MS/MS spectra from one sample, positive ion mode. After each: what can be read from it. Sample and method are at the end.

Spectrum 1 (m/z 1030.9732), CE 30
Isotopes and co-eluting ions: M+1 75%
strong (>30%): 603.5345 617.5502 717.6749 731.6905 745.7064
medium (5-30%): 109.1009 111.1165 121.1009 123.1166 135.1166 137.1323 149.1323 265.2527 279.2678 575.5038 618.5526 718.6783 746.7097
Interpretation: Likely formula C66H124O6 ([M+NH4]+, ion C66H128NO6+). Class: Glycerolipids. Estimated probability 0.98. Observed at 1329 s.
Fragment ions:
- 109.1009: C8H13+
- 111.1165: C8H15+
- 121.1009: C9H13+
- 123.1166: C9H15+
- 135.1166: C10H15+
- 137.1323: C10H17+
- 149.1323: C11H17+
- 265.2527: C18H33O+
- 279.2678: C19H35O+
- 575.5038: C37H67O4+
- 603.5345: C39H71O4+
- 617.5502: C40H73O4+
- 717.6749: C47H89O4+
- 731.6905: C48H91O4+
- 745.7064: C49H93O4+

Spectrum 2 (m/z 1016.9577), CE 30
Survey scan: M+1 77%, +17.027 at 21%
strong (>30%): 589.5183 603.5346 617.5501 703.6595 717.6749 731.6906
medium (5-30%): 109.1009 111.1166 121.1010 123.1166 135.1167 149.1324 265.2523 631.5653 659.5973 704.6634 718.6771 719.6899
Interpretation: Lipid: TG 62:2 (C65H122O6, [M+NH4]+). Sum composition; the individual chains are not resolved. Observed at 1323 s.
Fragment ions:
- 109.1009: C8H13+
- 111.1166: C8H15+
- 121.1010: C9H13+
- 123.1166: C9H15+
- 135.1167: C10H15+
- 149.1324: C11H17+
- 265.2523: C18H33O+
- 589.5183: C38H69O4+
- 603.5346: C39H71O4+
- 617.5501: C40H73O4+
- 631.5653: C41H75O4+
- 659.5973: C43H79O4+
- 703.6595: C46H87O4+
- 717.6749: C47H89O4+
- 719.6899: C47H91O4+
- 731.6906: C48H91O4+

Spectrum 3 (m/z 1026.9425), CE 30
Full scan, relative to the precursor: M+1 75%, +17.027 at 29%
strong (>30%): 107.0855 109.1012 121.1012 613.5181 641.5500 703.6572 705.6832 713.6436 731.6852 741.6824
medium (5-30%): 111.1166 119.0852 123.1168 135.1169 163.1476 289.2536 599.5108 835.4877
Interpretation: Composition C66H124NO6+; not identified further. Class: Glycerolipids. Estimated probability 0.94. Observed at 1308 s.
Fragment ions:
- 107.0855: C8H11+
- 109.1012: C8H13+
- 111.1166: C8H15+
- 119.0852: C9H11+
- 121.1012: C9H13+
- 123.1168: C9H15+
- 135.1169: C10H15+
- 163.1476: C12H19+
- 613.5181: C40H69O4+
- 641.5500: C42H73O4+
- 703.6572: C46H87O4+
- 713.6436: C47H85O4+

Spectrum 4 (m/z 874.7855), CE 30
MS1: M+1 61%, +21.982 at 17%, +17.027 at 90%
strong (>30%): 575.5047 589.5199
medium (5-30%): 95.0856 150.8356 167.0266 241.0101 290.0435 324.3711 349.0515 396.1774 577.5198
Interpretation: triacylglycerol; TG 52:3; C55H100O6; [M+NH4]+. Sum composition; the individual chains are not resolved. Observed at 1348 s.
Fragment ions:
- 95.0856: C7H11+

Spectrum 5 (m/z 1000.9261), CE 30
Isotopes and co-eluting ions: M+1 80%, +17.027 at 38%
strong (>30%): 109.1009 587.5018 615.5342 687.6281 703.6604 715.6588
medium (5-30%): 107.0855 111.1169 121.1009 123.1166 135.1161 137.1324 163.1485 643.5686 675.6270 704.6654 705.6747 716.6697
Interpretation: triacylglycerol; TG 61:3; C64H118O6; [M+NH4]+. Observed at 1309 s.
Fragment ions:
- 107.0855: C8H11+
- 109.1009: C8H13+
- 111.1169: C8H15+
- 121.1009: C9H13+
- 123.1166: C9H15+
- 135.1161: C10H15+
- 137.1324: C10H17+
- 163.1485: C12H19+
- 587.5018: C38H67O4+
- 615.5342: C40H71O4+
- 675.6270: C44H83O4+
- 687.6281: C45H83O4+
- 703.6604: C46H87O4+
- 705.6747: C46H89O4+
- 715.6588: C47H87O4+

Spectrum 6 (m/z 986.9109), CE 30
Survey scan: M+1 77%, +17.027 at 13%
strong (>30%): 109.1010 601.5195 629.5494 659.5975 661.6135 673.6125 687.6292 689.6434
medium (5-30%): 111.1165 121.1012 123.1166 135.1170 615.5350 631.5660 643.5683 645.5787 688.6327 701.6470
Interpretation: Lipid: TG 60:3 (C63H116O6, [M+NH4]+). Observed at 1300 s.
Fragment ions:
- 109.1010: C8H13+
- 111.1165: C8H15+
- 121.1012: C9H13+
- 123.1166: C9H15+
- 135.1170: C10H15+
- 601.5195: C39H69O4+
- 615.5350: C40H71O4+
- 629.5494: C41H73O4+
- 631.5660: C41H75O4+
- 645.5787: C42H77O4+
- 659.5975: C43H79O4+
- 661.6135: C43H81O4+
- 673.6125: C44H81O4+
- 687.6292: C45H83O4+
- 689.6434: C45H85O4+

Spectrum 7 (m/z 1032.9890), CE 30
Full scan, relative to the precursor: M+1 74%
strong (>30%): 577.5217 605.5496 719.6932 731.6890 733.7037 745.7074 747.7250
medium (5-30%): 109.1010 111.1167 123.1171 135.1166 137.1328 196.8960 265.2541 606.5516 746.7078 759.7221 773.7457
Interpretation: Likely formula C66H126O6 ([M+NH4]+, ion C66H130NO6+). Class: Glycerolipids. Estimated probability 0.98. Observed at 1335 s.
Fragment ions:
- 109.1010: C8H13+
- 111.1167: C8H15+
- 123.1171: C9H15+
- 135.1166: C10H15+
- 137.1328: C10H17+
- 605.5496: C39H73O4+
- 731.6890: C48H91O4+
- 733.7037: C48H93O4+
- 745.7074: C49H93O4+
- 759.7221: C50H95O4+

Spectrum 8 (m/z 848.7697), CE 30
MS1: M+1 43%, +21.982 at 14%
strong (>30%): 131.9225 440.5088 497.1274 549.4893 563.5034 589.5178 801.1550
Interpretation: [M+NH4]+ of TG 50:2, C53H98O6 (rule-based lipid annotation). Observed at 1359 s.
Fragment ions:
- 563.5034: C36H67O4+
- 589.5178: C38H69O4+

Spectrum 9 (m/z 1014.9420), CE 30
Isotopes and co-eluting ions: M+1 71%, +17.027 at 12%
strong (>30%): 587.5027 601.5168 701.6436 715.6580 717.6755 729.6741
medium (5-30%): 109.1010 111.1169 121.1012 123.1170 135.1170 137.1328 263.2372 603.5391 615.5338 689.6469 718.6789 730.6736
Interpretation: triacylglycerol; TG 62:3; C65H120O6; [M+NH4]+. Observed at 1311 s.
Fragment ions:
- 109.1010: C8H13+
- 111.1169: C8H15+
- 121.1012: C9H13+
- 123.1170: C9H15+
- 135.1170: C10H15+
- 137.1328: C10H17+
- 263.2372: C18H31O+
- 587.5027: C38H67O4+
- 601.5168: C39H69O4+
- 615.5338: C40H71O4+
- 701.6436: C46H85O4+
- 715.6580: C47H87O4+
- 717.6755: C47H89O4+
- 729.6741: C48H89O4+

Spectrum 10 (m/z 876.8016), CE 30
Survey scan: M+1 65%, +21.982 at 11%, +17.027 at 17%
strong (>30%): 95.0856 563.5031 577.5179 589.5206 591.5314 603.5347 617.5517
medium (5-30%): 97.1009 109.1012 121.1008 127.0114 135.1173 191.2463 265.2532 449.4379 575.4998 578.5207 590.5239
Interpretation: [M+NH4]+ of TG 52:2, C55H102O6 (rule-based lipid annotation). Observed at 1337 s.
Fragment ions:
- 95.0856: C7H11+
- 97.1009: C7H13+
- 109.1012: C8H13+
- 121.1008: C9H13+
- 135.1173: C10H15+
- 563.5031: C36H67O4+
- 577.5179: C37H69O4+
- 603.5347: C39H71O4+

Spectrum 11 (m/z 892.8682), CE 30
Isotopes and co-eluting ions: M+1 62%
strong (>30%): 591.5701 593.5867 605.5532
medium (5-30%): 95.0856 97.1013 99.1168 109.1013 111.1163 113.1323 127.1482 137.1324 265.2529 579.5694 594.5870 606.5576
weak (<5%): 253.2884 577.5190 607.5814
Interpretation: Best ion formula, uncertain: C57H114NO5+. Observed at 1308 s.
Fragment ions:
- 95.0856: C7H11+
- 97.1013: C7H13+
- 99.1168: C7H15+
- 109.1013: C8H13+
- 111.1163: C8H15+
- 113.1323: C8H17+
- 127.1482: C9H19+
- 137.1324: C10H17+
- 265.2529: C18H33O+
- 579.5694: C38H75O3+
- 591.5701: C39H75O3+
- 593.5867: C39H77O3+

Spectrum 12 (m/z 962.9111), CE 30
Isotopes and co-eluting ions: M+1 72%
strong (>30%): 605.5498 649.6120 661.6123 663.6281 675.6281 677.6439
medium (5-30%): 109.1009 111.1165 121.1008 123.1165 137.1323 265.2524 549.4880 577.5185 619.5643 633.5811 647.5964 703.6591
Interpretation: triacylglycerol; TG 58:1; C61H116O6; [M+NH4]+. Observed at 1311 s.
Fragment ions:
- 109.1009: C8H13+
- 111.1165: C8H15+
- 121.1008: C9H13+
- 123.1165: C9H15+
- 137.1323: C10H17+
- 265.2524: C18H33O+
- 549.4880: C35H65O4+
- 577.5185: C37H69O4+
- 605.5498: C39H73O4+
- 619.5643: C40H75O4+
- 633.5811: C41H77O4+
- 647.5964: C42H79O4+
- 649.6120: C42H81O4+
- 661.6123: C43H81O4+
- 663.6281: C43H83O4+
- 675.6281: C44H83O4+
- 677.6439: C44H85O4+
- 703.6591: C46H87O4+

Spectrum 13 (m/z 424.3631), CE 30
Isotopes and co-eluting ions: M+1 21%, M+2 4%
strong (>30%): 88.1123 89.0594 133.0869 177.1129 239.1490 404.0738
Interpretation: Composition C22H50NO6+; not identified further. Class: Organooxygen compounds. Estimated probability 0.98. Observed at 1363 s.
Fragment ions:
- 239.1490: C10H23O6+

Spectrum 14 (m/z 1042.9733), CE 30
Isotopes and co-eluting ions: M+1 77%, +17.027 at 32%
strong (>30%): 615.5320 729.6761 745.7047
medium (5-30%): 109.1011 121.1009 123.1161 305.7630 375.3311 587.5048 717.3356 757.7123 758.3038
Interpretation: Composition C67H128NO6+; not identified further. Class: Glycerolipids. Estimated probability 0.98. Observed at 1322 s.
Fragment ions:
- 109.1011: C8H13+
- 121.1009: C9H13+
- 123.1161: C9H15+
- 615.5320: C40H71O4+
- 729.6761: C48H89O4+
- 745.7047: C49H93O4+

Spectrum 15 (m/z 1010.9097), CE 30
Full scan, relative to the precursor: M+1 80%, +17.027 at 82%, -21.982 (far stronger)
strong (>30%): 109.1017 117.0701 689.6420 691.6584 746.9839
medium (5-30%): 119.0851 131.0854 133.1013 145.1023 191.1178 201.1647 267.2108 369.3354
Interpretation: Likely formula C65H116O6 ([M+NH4]+, ion C65H120NO6+). Class: Glycerolipids. Estimated probability 1.00. Observed at 1299 s.
Fragment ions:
- 109.1017: C8H13+
- 117.0701: C9H9+
- 119.0851: C9H11+
- 131.0854: C10H11+
- 133.1013: C10H13+
- 267.2108: C20H27+
- 369.3354: C23H45O3+
- 689.6420: C45H85O4+
- 691.6584: C45H87O4+

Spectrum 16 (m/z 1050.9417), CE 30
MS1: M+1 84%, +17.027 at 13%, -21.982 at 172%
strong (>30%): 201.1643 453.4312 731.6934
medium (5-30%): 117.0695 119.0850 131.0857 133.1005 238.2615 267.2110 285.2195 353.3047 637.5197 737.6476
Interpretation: Composition C68H124NO6+; not identified further. Class: Glycerolipids. Estimated probability 0.98. Observed at 1306 s.
Fragment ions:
- 117.0695: C9H9+
- 119.0850: C9H11+
- 131.0857: C10H11+
- 133.1005: C10H13+
- 201.1643: C15H21+
- 267.2110: C20H27+
- 353.3047: C22H41O3+
- 453.4312: C32H55N+•
- 731.6934: C51H89NO+•

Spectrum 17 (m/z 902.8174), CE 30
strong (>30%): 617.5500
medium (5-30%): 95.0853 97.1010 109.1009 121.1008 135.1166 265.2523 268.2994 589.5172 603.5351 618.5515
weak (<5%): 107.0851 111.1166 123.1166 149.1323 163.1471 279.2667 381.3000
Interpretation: Best ion formula, uncertain: C57H108NO6+. Observed at 1300 s.
Fragment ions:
- 95.0853: C7H11+
- 97.1010: C7H13+
- 109.1009: C8H13+
- 121.1008: C9H13+
- 135.1166: C10H15+
- 265.2523: C18H33O+
- 268.2994: C18H38N+
- 589.5172: C38H69O4+
- 603.5351: C39H71O4+
- 617.5500: C40H73O4+

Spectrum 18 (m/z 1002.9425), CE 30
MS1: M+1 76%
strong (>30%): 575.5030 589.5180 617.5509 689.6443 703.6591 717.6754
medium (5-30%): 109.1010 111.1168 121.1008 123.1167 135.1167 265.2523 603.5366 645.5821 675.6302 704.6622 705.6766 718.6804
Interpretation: Level 3: TG 61:2 | C64H120O6 | [M+NH4]+. Observed at 1315 s.
Fragment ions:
- 109.1010: C8H13+
- 111.1168: C8H15+
- 121.1008: C9H13+
- 123.1167: C9H15+
- 135.1167: C10H15+
- 265.2523: C18H33O+
- 575.5030: C37H67O4+
- 589.5180: C38H69O4+
- 617.5509: C40H73O4+
- 645.5821: C42H77O4+
- 689.6443: C45H85O4+
- 703.6591: C46H87O4+
- 717.6754: C47H89O4+

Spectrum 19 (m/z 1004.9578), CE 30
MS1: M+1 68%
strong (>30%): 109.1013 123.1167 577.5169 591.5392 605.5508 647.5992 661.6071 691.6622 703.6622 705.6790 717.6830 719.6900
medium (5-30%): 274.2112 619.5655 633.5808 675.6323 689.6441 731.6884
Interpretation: [M+NH4]+ of TG 61:1, C64H122O6 (rule-based lipid annotation). Observed at 1328 s.
Fragment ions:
- 109.1013: C8H13+
- 123.1167: C9H15+
- 577.5169: C37H69O4+
- 605.5508: C39H73O4+
- 619.5655: C40H75O4+
- 633.5808: C41H77O4+
- 689.6441: C45H85O4+
- 719.6900: C47H91O4+
- 731.6884: C48H91O4+

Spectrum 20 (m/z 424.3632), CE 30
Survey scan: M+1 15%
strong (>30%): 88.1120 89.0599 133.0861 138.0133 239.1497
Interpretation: Composition C22H50NO6+; not identified further. Class: Organooxygen compounds. Estimated probability 0.90. Observed at 1301 s.

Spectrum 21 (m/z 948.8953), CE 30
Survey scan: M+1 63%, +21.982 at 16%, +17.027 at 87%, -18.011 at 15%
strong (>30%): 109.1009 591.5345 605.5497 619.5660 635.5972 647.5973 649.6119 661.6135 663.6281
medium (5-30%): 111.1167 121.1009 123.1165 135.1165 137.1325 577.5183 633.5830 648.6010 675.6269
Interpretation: Level 3: TG 57:1 | C60H114O6 | [M+NH4]+. Observed at 1314 s.
Fragment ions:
- 109.1009: C8H13+
- 111.1167: C8H15+
- 121.1009: C9H13+
- 123.1165: C9H15+
- 135.1165: C10H15+
- 137.1325: C10H17+
- 577.5183: C37H69O4+
- 591.5345: C38H71O4+
- 605.5497: C39H73O4+
- 619.5660: C40H75O4+
- 635.5972: C41H79O4+
- 647.5973: C42H79O4+
- 649.6119: C42H81O4+
- 661.6135: C43H81O4+
- 663.6281: C43H83O4+
- 675.6269: C44H83O4+

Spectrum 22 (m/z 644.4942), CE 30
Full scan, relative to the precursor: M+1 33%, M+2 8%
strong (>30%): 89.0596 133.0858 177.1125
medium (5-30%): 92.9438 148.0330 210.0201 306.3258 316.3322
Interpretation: Likely formula C32H66O11 ([M+NH4]+, ion C32H70NO11+). Class: Organooxygen compounds. Estimated probability 0.95. Observed at 1337 s.
Ranked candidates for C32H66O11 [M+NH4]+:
- CCCCCCCCCCCCOCCOCCOCCOCCOCCOCCOCCOCCOCCOCCO (0.45)
- CCCCCCCCCCCCC(O)COCCOCCOCCOCCOCCOCCOCCOCCOCCO (0.03)
- not listed (0.52)
Fragment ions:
- 89.0596: C4H9O2+
- 133.0858: C6H13O3+
- 177.1125: C8H17O4+

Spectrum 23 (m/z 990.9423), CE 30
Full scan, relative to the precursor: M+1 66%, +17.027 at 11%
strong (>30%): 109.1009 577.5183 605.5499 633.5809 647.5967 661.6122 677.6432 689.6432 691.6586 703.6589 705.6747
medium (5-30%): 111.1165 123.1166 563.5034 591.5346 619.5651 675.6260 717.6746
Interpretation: Level 3: TG 60:1 | C63H120O6 | [M+NH4]+. Sum composition; the individual chains are not resolved. Observed at 1324 s.
Fragment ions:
- 109.1009: C8H13+
- 111.1165: C8H15+
- 123.1166: C9H15+
- 563.5034: C36H67O4+
- 577.5183: C37H69O4+
- 591.5346: C38H71O4+
- 605.5499: C39H73O4+
- 619.5651: C40H75O4+
- 633.5809: C41H77O4+
- 647.5967: C42H79O4+
- 661.6122: C43H81O4+
- 675.6260: C44H83O4+
- 677.6432: C44H85O4+
- 689.6432: C45H85O4+
- 691.6586: C45H87O4+
- 703.6589: C46H87O4+
- 705.6747: C46H89O4+
- 717.6746: C47H89O4+

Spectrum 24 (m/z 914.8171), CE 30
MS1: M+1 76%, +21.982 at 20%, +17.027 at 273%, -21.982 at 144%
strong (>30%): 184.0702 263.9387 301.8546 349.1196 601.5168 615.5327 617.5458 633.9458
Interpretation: [M+NH4]+ of TG 55:4, C58H104O6 (rule-based lipid annotation). Observed at 1309 s.
Fragment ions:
- 601.5168: C39H69O4+
- 615.5327: C40H71O4+

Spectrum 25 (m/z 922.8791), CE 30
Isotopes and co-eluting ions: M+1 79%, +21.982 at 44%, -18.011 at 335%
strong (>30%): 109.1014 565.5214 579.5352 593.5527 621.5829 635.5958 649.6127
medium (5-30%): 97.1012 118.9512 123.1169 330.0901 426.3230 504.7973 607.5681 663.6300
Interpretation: Lipid: TG 55:0 (C58H112O6, [M+NH4]+). Observed at 1308 s.
Fragment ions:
- 97.1012: C7H13+
- 109.1014: C8H13+
- 123.1169: C9H15+
- 579.5352: C37H71O4+
- 635.5958: C41H79O4+
- 649.6127: C42H81O4+

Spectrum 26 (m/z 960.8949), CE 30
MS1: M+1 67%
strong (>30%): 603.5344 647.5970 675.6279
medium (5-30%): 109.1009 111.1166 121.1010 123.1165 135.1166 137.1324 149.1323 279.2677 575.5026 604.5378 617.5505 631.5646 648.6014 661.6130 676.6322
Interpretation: Level 3: TG 58:2 | C61H114O6 | [M+NH4]+. Observed at 1305 s.
Fragment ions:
- 109.1009: C8H13+
- 111.1166: C8H15+
- 121.1010: C9H13+
- 123.1165: C9H15+
- 135.1166: C10H15+
- 137.1324: C10H17+
- 149.1323: C11H17+
- 279.2677: C19H35O+
- 575.5026: C37H67O4+
- 603.5344: C39H71O4+
- 617.5505: C40H73O4+
- 631.5646: C41H75O4+
- 647.5970: C42H79O4+
- 661.6130: C43H81O4+
- 675.6279: C44H83O4+

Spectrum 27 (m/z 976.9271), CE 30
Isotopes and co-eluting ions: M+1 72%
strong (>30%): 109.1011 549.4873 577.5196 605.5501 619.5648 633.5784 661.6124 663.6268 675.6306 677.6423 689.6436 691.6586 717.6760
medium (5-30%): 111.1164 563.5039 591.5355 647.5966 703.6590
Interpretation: Level 3: TG 59:1 | C62H118O6 | [M+NH4]+. Observed at 1315 s.
Fragment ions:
- 109.1011: C8H13+
- 111.1164: C8H15+
- 549.4873: C35H65O4+
- 563.5039: C36H67O4+
- 605.5501: C39H73O4+
- 619.5648: C40H75O4+
- 647.5966: C42H79O4+
- 661.6124: C43H81O4+
- 663.6268: C43H83O4+
- 677.6423: C44H85O4+
- 689.6436: C45H85O4+
- 691.6586: C45H87O4+
- 703.6590: C46H87O4+
- 717.6760: C47H89O4+

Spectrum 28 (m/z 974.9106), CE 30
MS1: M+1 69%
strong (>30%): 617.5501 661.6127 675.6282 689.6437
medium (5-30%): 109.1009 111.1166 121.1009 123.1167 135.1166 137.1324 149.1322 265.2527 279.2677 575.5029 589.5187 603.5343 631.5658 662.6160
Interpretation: Level 3: TG 59:2 | C62H116O6 | [M+NH4]+. Observed at 1309 s.
Fragment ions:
- 109.1009: C8H13+
- 111.1166: C8H15+
- 121.1009: C9H13+
- 123.1167: C9H15+
- 135.1166: C10H15+
- 137.1324: C10H17+
- 149.1322: C11H17+
- 265.2527: C18H33O+
- 279.2677: C19H35O+
- 575.5029: C37H67O4+
- 589.5187: C38H69O4+
- 603.5343: C39H71O4+
- 617.5501: C40H73O4+
- 631.5658: C41H75O4+
- 661.6127: C43H81O4+
- 675.6282: C44H83O4+
- 689.6437: C45H85O4+

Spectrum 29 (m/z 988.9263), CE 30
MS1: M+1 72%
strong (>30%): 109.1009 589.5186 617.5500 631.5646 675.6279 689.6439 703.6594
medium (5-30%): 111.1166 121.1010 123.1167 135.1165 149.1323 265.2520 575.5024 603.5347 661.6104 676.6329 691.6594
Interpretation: Lipid: TG 60:2 (C63H118O6, [M+NH4]+). Observed at 1312 s.
Fragment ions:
- 109.1009: C8H13+
- 111.1166: C8H15+
- 121.1010: C9H13+
- 123.1167: C9H15+
- 135.1165: C10H15+
- 149.1323: C11H17+
- 265.2520: C18H33O+
- 575.5024: C37H67O4+
- 589.5186: C38H69O4+
- 603.5347: C39H71O4+
- 617.5500: C40H73O4+
- 631.5646: C41H75O4+
- 661.6104: C43H81O4+
- 675.6279: C44H83O4+
- 689.6439: C45H85O4+
- 691.6594: C45H87O4+
- 703.6594: C46H87O4+

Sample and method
Source: Caenorhabditis elegans
Mass spectrometer: Thermo Orbitrap ID-X Tribrid
Method: positive mode lipidomics, C18
Genotype: wild type
Time: day 1 adult
Material: whole worms (day 1 adults)
Medium: NGM plates with OP50, 51 mM NaCl
Sample: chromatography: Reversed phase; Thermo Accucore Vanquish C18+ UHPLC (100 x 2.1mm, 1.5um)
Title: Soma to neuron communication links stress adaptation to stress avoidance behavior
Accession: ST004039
